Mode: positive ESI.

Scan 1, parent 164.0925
66.020 999
93.032 903
65.013 855 C3HN2+
106.049 434
52.018 325 C3H2N+
67.030 315 C3H3N2+
77.014 266 C4HN2+
68.051 133
79.030 92 C4H3N2+
Best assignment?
Likely formula C7H9N5 ([M+H]+, ion C7H10N5+). Estimated probability 0.96. RT = 32 s.
Ranked candidates: 0.46 6-dimethylaminopurine, CN(C)c1ncnc2nc[nH]c12 as [M+H]+; 0.04 1,3-dimethyl-7H-purin-3-ium-6-imine, Cn1c[n+](C)c2nc[nH]c2c1=N as [M]+; 0.03 9-Ethyladenine, CCn1cnc2c(N)ncnc21 as [M+H]+; 0.47 something else

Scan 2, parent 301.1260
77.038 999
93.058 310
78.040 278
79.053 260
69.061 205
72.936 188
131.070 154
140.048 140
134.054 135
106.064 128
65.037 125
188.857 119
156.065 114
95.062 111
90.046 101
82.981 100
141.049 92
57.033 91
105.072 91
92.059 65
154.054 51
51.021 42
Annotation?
No annotation. RT = 46 s

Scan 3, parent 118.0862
58.064 999 C3H8N+
50.015 782
51.024 552
71.927 235
Annotation?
The ion is C5H12NO2+. Estimated probability 0.91. RT = 51 s

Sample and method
Organism: Antarctic bacteria
Instrument: Agilent QTOF
Run details: medium: CGA
Study: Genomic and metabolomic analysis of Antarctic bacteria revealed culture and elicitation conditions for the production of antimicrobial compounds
